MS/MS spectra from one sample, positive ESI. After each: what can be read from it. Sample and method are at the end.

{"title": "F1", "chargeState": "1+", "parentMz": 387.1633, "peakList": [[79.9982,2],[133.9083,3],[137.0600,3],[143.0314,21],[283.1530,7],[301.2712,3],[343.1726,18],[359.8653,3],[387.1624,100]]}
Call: Ion C16H28NaO9+, likely [M+Na]+ of C16H28O9; structure open. This ion alone may not settle the call. Retention time: 14.5 min.

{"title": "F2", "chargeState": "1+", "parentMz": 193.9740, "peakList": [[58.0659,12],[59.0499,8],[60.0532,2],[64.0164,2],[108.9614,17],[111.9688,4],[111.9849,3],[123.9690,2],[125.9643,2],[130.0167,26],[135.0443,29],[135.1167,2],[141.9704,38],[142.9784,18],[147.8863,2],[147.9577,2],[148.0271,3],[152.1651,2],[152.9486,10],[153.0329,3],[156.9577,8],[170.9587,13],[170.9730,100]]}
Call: No annotation. Retention time: 14.8 min.

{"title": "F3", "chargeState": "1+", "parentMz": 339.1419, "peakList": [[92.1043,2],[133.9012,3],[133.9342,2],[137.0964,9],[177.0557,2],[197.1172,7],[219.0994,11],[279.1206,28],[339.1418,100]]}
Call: Fragment formulas: 279.1206 C13H20NaO5+, 219.0994 C11H16NaO3+, 137.0964 C9H13O+. Ion C15H24NaO7+, likely [M+Na]+ of C15H24O7; structure open. Class: Carboxylic acids and derivatives. Retention time: 14.7 min.
Possible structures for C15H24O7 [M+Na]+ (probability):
  CC(=O)OC1OC(C(C)C)C(C)C(OC(C)=O)C1OC(C)=O: 0.12
  CC(=O)OC(C)C1OC(OC(C)=O)C(OC(C)=O)C(C)C1C: 0.11
  (3,4-diacetyloxy-6-propan-2-yloxan-2-yl)methyl acetate, CC(=O)OCC1OC(C(C)C)CC(OC(C)=O)C1OC(C)=O: 0.08
  CC(=O)OC1C(C)OC(C(C)C)C(OC(C)=O)C1OC(C)=O: 0.08
  [(3R,4S,5S,6S)-4,5-diacetyloxy-6-butyloxan-3-yl] acetate, CCCCC1OCC(OC(C)=O)C(OC(C)=O)C1OC(C)=O: 0.06
  other: 0.55

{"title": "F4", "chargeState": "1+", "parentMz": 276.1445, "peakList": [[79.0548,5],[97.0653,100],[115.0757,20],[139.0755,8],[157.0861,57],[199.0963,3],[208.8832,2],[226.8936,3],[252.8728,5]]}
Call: Main product ions: 157.0861 C8H13O3+, 97.0653 C6H9O+. Ion C12H22NO6+, likely [M+NH4]+ of C12H18O6; structure open. Retention time: 14.7 min.

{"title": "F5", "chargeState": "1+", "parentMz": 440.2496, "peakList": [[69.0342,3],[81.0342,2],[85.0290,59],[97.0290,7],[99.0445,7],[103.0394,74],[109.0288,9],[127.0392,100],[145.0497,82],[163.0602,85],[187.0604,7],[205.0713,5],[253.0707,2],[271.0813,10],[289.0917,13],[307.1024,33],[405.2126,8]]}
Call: Peaks explained: 163.0602 C6H11O5+, 145.0497 C6H9O4+, 127.0392 C6H7O3+. Ion C19H38NO10+, likely [M+NH4]+ of C19H34O10; structure open. Class: Saccharolipids. Retention time: 14.7 min.

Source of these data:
Sample origin: Piper nigrum
Instrument: Q Exactive
Material: leaf
Study: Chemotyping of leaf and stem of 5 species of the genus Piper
Keywords: piper
